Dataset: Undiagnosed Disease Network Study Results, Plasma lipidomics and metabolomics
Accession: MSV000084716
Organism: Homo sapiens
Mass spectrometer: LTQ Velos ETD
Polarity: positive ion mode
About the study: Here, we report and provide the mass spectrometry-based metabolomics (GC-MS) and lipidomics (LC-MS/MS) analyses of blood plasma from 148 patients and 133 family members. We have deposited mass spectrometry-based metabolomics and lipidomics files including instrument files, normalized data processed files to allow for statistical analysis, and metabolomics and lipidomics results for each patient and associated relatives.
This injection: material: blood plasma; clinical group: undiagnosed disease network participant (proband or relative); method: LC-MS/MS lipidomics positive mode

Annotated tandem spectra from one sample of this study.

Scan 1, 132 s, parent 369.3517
**dominant, >30%** 369.351 [C27H45+ precursor]
**intermediate, 5-30%** 161.133 [C12H17+], 147.117 [C11H15+], 135.117 [C10H15+], 175.148 [C13H19+], 259.242 [C19H31+], 149.133 [C11H17+], 243.211 [C18H27+], 109.101 [C8H13+], 215.179 [C16H23+]
Annotation: The ion is C27H45+. Likely class: Steroids and steroid derivatives.

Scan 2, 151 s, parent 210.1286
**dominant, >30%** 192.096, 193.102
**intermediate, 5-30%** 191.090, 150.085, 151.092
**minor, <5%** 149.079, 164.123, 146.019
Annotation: Unknown.

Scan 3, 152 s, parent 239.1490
**dominant, >30%** 133.086 [C6H13O3+ (piece *CCOCCOCCO)]
**intermediate, 5-30%** 239.149 [C10H23O6+ precursor], 177.112 [C8H17O4+ (piece *CCOCCOCCOCCO)], 151.096 [C6H15O4+ (piece *OCCOCCOCCO)], 195.123 [C8H19O5+ loss of C2H4O]
Annotation: Best structure, with high confidence: pentaethylene glycol, OCCOCCOCCOCCOCCO (C10H22O6, [M+H]+). Likely class: Organooxygen compounds.
Ranked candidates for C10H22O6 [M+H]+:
- pentaethylene glycol, OCCOCCOCCOCCOCCO 93%
- none of these 7%

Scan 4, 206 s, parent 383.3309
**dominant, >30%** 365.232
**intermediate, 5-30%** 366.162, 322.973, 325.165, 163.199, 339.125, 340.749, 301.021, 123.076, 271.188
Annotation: No confident match or formula.

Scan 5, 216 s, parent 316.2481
**dominant, >30%** 316.248 [C17H34NO4+ precursor]
**intermediate, 5-30%** 257.175 [C14H25O4+ loss of C3H9N], 128.954, 274.892
**minor, <5%** 155.144 [C10H19O+], 234.918, 256.967, 144.102 [C7H14NO2+], 216.124, 273.827
Annotation: The ion is C17H34NO4+.

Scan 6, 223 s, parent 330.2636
**dominant, >30%** 330.264 [C18H36NO4+ precursor], 271.190 [C15H27O4+ loss of C3H9N]
**minor, <5%** 128.953, 186.058, 144.102 [C7H14NO2+], 145.104, 169.158 [C11H21O+], 187.169
Annotation: The ion is C18H36NO4+.

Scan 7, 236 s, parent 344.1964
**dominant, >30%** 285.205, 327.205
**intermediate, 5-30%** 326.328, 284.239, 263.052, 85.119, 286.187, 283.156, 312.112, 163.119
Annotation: Not annotated.

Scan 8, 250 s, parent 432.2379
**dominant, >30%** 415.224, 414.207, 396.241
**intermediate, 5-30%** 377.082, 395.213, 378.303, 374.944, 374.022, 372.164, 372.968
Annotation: Unknown.

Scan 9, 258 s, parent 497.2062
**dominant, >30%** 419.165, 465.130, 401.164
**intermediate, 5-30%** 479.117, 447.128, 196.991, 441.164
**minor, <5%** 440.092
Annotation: Not annotated.

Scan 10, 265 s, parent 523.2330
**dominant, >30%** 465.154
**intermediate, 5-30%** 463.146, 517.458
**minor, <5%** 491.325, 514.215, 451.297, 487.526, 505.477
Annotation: Unknown.

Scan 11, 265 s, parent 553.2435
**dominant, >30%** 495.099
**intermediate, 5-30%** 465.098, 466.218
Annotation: No confident match or formula.

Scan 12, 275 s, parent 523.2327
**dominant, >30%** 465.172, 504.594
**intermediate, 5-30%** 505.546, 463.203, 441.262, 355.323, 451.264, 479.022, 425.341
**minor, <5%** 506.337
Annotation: Not annotated.

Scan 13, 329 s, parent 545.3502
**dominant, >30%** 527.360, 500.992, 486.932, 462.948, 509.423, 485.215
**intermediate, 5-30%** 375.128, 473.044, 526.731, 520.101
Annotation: Unknown.

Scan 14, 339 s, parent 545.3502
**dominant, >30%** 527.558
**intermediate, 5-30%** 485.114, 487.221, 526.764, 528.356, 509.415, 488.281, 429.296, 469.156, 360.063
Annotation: No annotation.

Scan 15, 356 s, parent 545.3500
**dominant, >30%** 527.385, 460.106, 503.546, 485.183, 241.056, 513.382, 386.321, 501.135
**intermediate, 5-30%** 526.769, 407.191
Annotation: No confident match or formula.

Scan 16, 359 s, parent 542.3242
**dominant, >30%** 184.073 [C5H15NO4P+], 104.107 [C5H14NO+]
**intermediate, 5-30%** 542.325 [C28H49NO7P+ precursor], 524.313 [C28H47NO6P+ loss of H2O]
Annotation: [M+H]+ of LPC 20:5, C28H48NO7P (rule-based lipid annotation). The chain is known only by its carbons and double bonds.

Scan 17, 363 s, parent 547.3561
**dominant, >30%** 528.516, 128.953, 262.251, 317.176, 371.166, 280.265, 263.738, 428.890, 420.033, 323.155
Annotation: Unassigned.

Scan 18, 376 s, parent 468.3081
**dominant, >30%** 184.073 [C5H15NO4P+], 104.107 [C5H14NO+]
**intermediate, 5-30%** 468.308 [C22H47NO7P+ precursor], 450.298 [C22H45NO6P+ loss of H2O]
**minor, <5%** 285.243 [C17H33O3+]
Annotation: LPC 14:0, C22H46NO7P, [M+H]+; lysophosphatidylcholine by its class-specific fragments. Branching and the place of the chain on the backbone are not determined.

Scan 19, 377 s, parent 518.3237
**dominant, >30%** 184.073 [C5H15NO4P+], 104.107 [C5H14NO+]
**intermediate, 5-30%** 518.324 [C26H49NO7P+ precursor], 500.314 [C26H47NO6P+ loss of H2O]
Annotation: lysophosphatidylcholine; LPC 18:3; C26H48NO7P; [M+H]+.

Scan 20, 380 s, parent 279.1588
**dominant, >30%** 149.023 [C8H5O3+]
**intermediate, 5-30%** 95.085 [C7H11+]
**minor, <5%** 274.123, 93.995, 92.002, 234.121
Annotation: Ion C16H23O4+, likely [M+H]+ of C16H22O4; structure open.
Ranked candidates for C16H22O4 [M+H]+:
- Dibutyl phthalate, CCCCOC(=O)c1ccccc1C(=O)OCCCC 30%
- Diisobutyl phthalate, CC(C)COC(=O)c1ccccc1C(=O)OCC(C)C 6%
- Octyl hydrogen phthalate, CCCCCCCCOC(=O)c1ccccc1C(=O)O 5%
- none of these 59%

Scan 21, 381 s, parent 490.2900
**dominant, >30%** 431.217 [C19H37NaO7P+ loss of C3H9N], 104.107 [C5H14NO+]
**intermediate, 5-30%** 490.291 [C22H46NNaO7P+ precursor], 146.982 [C2H5NaO4P+], 285.242 [C17H33O3+]
Annotation: LPC 14:0, C22H46NO7P, [M+Na]+ (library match). Branching and the place of the chain on the backbone are not determined.

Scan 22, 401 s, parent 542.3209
**dominant, >30%** 483.248 [C23H41NaO7P+ loss of C3H9N], 146.982 [C2H5NaO4P+], 337.273 [C21H37O3+], 542.322 [C26H50NNaO7P+ precursor]
**intermediate, 5-30%** 359.255 [C21H36NaO3+]
Annotation: Ion C26H50NNaO7P+, likely [M+Na]+ of C26H50NO7P; structure open. Likely class: Glycerophospholipids.

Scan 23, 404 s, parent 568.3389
**dominant, >30%** 184.073 [C5H15NO4P+], 104.107 [C5H14NO+]
**intermediate, 5-30%** 568.340 [C30H51NO7P+ precursor], 550.330 [C30H49NO6P+ loss of H2O]
**minor, <5%** 508.251
Annotation: Lipid: LPC 22:6 (C30H50NO7P, [M+H]+). The chain is known only by its carbons and double bonds.

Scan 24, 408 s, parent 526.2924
**dominant, >30%** 385.274 [C25H37O3+], 181.026 [C5H10O5P+], 125.000 [C2H6O4P+]
**intermediate, 5-30%** 467.255 [C25H40O6P+ loss of C2H5NO], 163.016 [C5H8O4P+], 354.280 [C24H36NO+], 119.086 [C9H11+], 184.073 [C5H15NO4P+], 131.085 [C10H11+], 133.101 [C10H13+]
Annotation: The ion is C27H45NO7P+.

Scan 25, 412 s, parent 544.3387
**dominant, >30%** 184.073 [C5H15NO4P+], 104.107 [C5H14NO+]
**intermediate, 5-30%** 544.340 [C28H51NO7P+ precursor], 526.330 [C28H49NO6P+ loss of H2O]
Annotation: Fragments are those of a lysophosphatidylcholine. Mass fits LPC 20:4, C28H50NO7P, as [M+H]+.

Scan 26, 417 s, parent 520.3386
**dominant, >30%** 184.073 [C5H15NO4P+], 104.107 [C5H14NO+]
**intermediate, 5-30%** 520.340 [C26H51NO7P+ precursor], 502.329 [C26H49NO6P+ loss of H2O]
Annotation: LPC 18:2, C26H50NO7P, [M+H]+; lysophosphatidylcholine by its class-specific fragments. Double-bond position and branching are not determined.

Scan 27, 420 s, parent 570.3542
**dominant, >30%** 184.073 [C5H15NO4P+], 104.107 [C5H14NO+]
**intermediate, 5-30%** 570.356 [C30H53NO7P+ precursor], 552.345 [C30H51NO6P+ loss of H2O]
Annotation: Level 3: LPC 22:5 | C30H52NO7P | [M+H]+.

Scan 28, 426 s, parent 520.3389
**dominant, >30%** 184.073 [C5H15NO4P+], 104.107 [C5H14NO+]
**intermediate, 5-30%** 520.340 [C26H51NO7P+ precursor], 502.329 [C26H49NO6P+ loss of H2O]
Annotation: Level 3: LPC 18:2 | C26H50NO7P | [M+H]+.

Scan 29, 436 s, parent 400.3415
**dominant, >30%** 400.342 [C23H46NO4+ precursor]
**intermediate, 5-30%** 341.269 [C20H37O4+ loss of C3H9N]
**minor, <5%** 239.237 [C16H31O+], 144.102 [C7H14NO2+], 342.272, 257.248 [C16H33O2+], 109.101
Annotation: C23H46NO4, seen as [M]+: CAR 16:0. Branching and the place of the chain on the backbone are not determined.

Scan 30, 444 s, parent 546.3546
**dominant, >30%** 184.073 [C5H15NO4P+], 104.107 [C5H14NO+]
**intermediate, 5-30%** 546.356 [C28H53NO7P+ precursor], 528.345 [C28H51NO6P+ loss of H2O]
Annotation: Level 3: LPC 20:3 | C28H52NO7P | [M+H]+. The chain is known only by its carbons and double bonds.

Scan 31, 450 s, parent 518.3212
**dominant, >30%** 459.248 [C21H41NaO7P+ loss of C3H9N], 104.107 [C5H14NO+]
**intermediate, 5-30%** 146.982 [C2H5NaO4P+], 313.274 [C19H37O3+], 518.323 [C24H50NNaO7P+ precursor]
Annotation: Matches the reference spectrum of LPC 16:0: C24H50NO7P, ion [M+Na]+. Branching and the place of the chain on the backbone are not determined.

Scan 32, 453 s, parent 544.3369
**dominant, >30%** 146.982 [C2H5NaO4P+], 485.264 [C23H43NaO7P+ loss of C3H9N], 339.289 [C21H39O3+]
**intermediate, 5-30%** 544.337 [C26H52NNaO7P+ precursor], 361.271 [C21H38NaO3+], 104.107 [C5H14NO+]
**minor, <5%** 184.073
Annotation: Ion C26H52NNaO7P+, likely [M+Na]+ of C26H52NO7P; structure open.

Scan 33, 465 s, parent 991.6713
**dominant, >30%** 496.340, 184.073 [C5H15NO4P+], 104.107 [C5H14NO+]
**intermediate, 5-30%** 478.329 [C24H49NO6P+]
**minor, <5%** 313.274
Annotation: The ion is C48H101N2O14P2+.

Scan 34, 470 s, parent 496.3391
**dominant, >30%** 184.073 [C5H15NO4P+], 104.107 [C5H14NO+]
**intermediate, 5-30%** 496.339 [C24H51NO7P+ precursor], 478.329 [C24H49NO6P+ loss of H2O]
**minor, <5%** 313.274
Annotation: Fragments are those of a lysophosphatidylcholine. Mass fits LPC 16:0, C24H50NO7P, as [M+H]+. Branching and the place of the chain on the backbone are not determined.

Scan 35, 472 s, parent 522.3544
**dominant, >30%** 184.073 [C5H15NO4P+], 104.107 [C5H14NO+]
**intermediate, 5-30%** 522.355 [C26H53NO7P+ precursor], 504.345 [C26H51NO6P+ loss of H2O]
**minor, <5%** 339.289
Annotation: Fragments are those of a lysophosphatidylcholine. Mass fits LPC 18:1, C26H52NO7P, as [M+H]+. The chain is known only by its carbons and double bonds.

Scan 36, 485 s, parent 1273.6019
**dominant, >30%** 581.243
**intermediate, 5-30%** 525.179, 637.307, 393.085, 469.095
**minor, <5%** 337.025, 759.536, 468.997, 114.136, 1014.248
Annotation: No confident match or formula.

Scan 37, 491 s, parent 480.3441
**dominant, >30%** 480.345 [C24H51NO6P+ precursor]
**intermediate, 5-30%** 104.107 [C5H14NO+], 240.100 [C8H19NO5P+], 184.073 [C5H15NO4P+], 181.026 [C5H10O5P+]
**minor, <5%** 339.289 [C21H39O3+], 125.000 [C2H6O4P+]
Annotation: Ion C24H51NO6P+, likely [M+H]+ of C24H50NO6P; structure open.

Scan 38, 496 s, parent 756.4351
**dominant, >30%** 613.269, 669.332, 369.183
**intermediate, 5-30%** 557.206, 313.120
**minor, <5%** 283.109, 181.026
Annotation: Unassigned.
